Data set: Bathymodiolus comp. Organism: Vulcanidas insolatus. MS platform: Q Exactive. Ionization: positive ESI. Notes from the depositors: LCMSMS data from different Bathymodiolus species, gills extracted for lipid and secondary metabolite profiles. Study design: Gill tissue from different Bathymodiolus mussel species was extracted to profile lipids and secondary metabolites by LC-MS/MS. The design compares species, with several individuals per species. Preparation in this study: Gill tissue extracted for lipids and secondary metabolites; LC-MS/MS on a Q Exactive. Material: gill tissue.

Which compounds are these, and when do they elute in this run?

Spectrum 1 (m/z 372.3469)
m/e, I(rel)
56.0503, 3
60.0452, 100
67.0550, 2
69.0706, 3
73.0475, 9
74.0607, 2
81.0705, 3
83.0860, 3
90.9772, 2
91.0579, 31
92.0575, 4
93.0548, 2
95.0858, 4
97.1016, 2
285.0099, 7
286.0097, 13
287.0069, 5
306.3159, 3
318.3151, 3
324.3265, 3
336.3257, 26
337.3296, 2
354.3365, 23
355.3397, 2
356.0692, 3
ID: Likely formula C22H45NO3 ([M+H]+, ion C22H46NO3+). Elutes at 1330 s.
Assigned peaks: m/z 60.0452 C2H6NO+

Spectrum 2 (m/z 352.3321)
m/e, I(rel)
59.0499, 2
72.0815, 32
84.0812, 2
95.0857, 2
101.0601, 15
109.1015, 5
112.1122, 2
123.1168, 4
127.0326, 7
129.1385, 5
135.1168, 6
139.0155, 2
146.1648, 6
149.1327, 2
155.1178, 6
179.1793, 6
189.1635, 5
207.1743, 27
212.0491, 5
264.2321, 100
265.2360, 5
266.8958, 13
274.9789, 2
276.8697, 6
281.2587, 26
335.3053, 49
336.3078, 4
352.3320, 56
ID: Likely formula C21H41N3O ([M+H]+, ion C21H42N3O+). Elutes at 126 s.
Assigned peaks: m/z 72.0815 C4H10N+; m/z 109.1015 C8H13+; m/z 123.1168 C9H15+; m/z 129.1385 C7H17N2+; m/z 135.1168 C10H15+; m/z 146.1648 C7H20N3+; m/z 155.1178 C8H15N2O+; m/z 179.1793 C13H23+; m/z 189.1635 C14H21+; m/z 207.1743 C14H23O+; m/z 264.2321 C17H30NO+; m/z 352.3320 precursor

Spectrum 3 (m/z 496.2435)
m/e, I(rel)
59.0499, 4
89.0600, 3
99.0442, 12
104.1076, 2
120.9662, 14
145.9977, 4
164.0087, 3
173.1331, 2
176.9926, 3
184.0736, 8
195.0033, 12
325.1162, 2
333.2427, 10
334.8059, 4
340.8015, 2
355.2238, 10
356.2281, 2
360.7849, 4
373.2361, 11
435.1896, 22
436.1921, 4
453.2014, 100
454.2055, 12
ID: Ion formula C23H40NNaO7P+; adduct and structure open. Likely class: Glycerophospholipids. Elutes at 970 s.
Assigned peaks: m/z 99.0442 C5H7O2+; m/z 195.0033 C3H9NaO6P+; m/z 333.2427 C21H33O3+; m/z 453.2014 C21H35NaO7P+

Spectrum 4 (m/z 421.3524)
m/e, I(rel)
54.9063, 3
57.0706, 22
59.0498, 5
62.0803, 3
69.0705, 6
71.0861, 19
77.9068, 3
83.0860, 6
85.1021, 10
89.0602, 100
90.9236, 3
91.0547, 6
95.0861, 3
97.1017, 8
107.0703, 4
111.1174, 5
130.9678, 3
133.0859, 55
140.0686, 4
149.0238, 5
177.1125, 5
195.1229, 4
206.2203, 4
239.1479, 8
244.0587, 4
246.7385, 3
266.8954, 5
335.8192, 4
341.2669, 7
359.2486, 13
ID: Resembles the [M+H]+ spectrum of Laureth-5 (CCCCCCCCCCCCOCCOCCOCCOCCOCCO, m/z 407.3367); the precursor differs by +CH2. Ion C23H49O6+, neutral C23H48O6. The link is tentative. Elutes at 1468 s.
Assigned peaks: m/z 57.0706 C4H9+; m/z 59.0498 C3H7O+; m/z 69.0705 C5H9+; m/z 71.0861 C5H11+; m/z 83.0860 C6H11+; m/z 85.1021 C6H13+; m/z 97.1017 C7H13+; m/z 111.1174 C8H15+; m/z 195.1229 C8H19O5+

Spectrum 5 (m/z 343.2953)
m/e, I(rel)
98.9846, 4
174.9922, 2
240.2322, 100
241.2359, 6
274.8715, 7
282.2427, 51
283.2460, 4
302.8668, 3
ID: Ion formula C19H39N2O3+; adduct and structure open. Elutes at 455 s.
Assigned peaks: m/z 240.2322 C15H30NO+; m/z 282.2427 C17H32NO2+

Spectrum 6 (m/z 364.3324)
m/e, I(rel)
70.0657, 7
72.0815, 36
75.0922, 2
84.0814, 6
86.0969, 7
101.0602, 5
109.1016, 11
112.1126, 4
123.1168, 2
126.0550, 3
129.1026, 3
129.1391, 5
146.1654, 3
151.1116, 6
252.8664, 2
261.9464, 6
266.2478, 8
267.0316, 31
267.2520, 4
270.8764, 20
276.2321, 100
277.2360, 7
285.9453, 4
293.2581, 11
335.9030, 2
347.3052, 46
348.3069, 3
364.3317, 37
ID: Likely formula C22H41N3O ([M+H]+, ion C22H42N3O+). Elutes at 119 s.
Chance of each structure for C22H41N3O [M+H]+: CC(C)=CCCC(C)=CCCC(C)=CC(=O)NCCCNCCCCN (in silico) 10%; CC(C)=CCCC(C)=CCCC(C)=CC(=O)NCCCCNCCCN (in silico) 4%; other 86%
Assigned peaks: m/z 70.0657 C4H8N+; m/z 72.0815 C4H10N+; m/z 84.0814 C5H10N+; m/z 86.0969 C5H12N+; m/z 109.1016 C8H13+; m/z 112.1126 C7H14N+; m/z 129.1391 C7H17N2+; m/z 151.1116 C10H15O+; m/z 266.2478 C17H32NO+; m/z 276.2321 C18H30NO+; m/z 364.3317 precursor

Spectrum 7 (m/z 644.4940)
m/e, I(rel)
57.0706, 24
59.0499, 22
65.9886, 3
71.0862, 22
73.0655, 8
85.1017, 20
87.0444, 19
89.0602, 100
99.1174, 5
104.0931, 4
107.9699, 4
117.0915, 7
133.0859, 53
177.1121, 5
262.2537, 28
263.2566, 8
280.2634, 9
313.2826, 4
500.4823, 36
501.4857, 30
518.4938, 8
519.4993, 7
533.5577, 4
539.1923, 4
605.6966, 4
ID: Ion formula C32H70NO11+; adduct and structure open. Elutes at 1404 s.
Assigned peaks: m/z 57.0706 C4H9+; m/z 59.0499 C3H7O+; m/z 71.0862 C5H11+; m/z 73.0655 C4H9O+; m/z 85.1017 C6H13+; m/z 87.0444 C4H7O2+; m/z 89.0602 C4H9O2+; m/z 99.1174 C7H15+; m/z 117.0915 C6H13O2+; m/z 133.0859 C6H13O3+; m/z 177.1121 C8H17O4+; m/z 262.2537 C18H32N+; m/z 280.2634 C18H34NO+

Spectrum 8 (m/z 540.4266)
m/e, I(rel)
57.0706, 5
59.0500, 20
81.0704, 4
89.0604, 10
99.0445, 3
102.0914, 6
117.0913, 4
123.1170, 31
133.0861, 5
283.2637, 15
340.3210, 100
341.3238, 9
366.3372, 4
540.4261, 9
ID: Likely formula C31H57NO6 ([M+H]+, ion C31H58NO6+). Elutes at 1395 s.
Chance of each structure for C31H57NO6 [M+H]+: CCCCCCCCCCCCCCCC(=O)OCCN1C(C)(C)CC(OC(=O)CCC(=O)O)CC1(C)C (in silico) 23%; other 77%
Assigned peaks: m/z 57.0706 C4H9+; m/z 59.0500 C3H7O+; m/z 102.0914 C5H12NO+; m/z 123.1170 C9H15+; m/z 283.2637 C18H35O2+; m/z 340.3210 C21H42NO2+; m/z 366.3372 C23H44NO2+; m/z 540.4261 precursor

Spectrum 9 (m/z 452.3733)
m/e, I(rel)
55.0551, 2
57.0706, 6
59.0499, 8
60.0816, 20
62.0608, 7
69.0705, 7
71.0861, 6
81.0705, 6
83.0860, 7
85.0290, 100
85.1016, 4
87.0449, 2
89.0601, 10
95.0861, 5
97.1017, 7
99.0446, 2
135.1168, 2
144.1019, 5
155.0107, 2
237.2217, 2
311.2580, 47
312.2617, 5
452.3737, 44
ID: Ion formula C27H50NO4+; adduct and structure open. Likely class: Fatty Acyls. Elutes at 1434 s.
Assigned peaks: m/z 57.0706 C4H9+; m/z 59.0499 C3H7O+; m/z 60.0816 C3H10N+; m/z 62.0608 C2H8NO+; m/z 69.0705 C5H9+; m/z 71.0861 C5H11+; m/z 81.0705 C6H9+; m/z 83.0860 C6H11+; m/z 85.0290 C4H5O2+; m/z 85.1016 C6H13+; m/z 95.0861 C7H11+; m/z 97.1017 C7H13+; m/z 144.1019 C7H14NO2+; m/z 452.3737 precursor
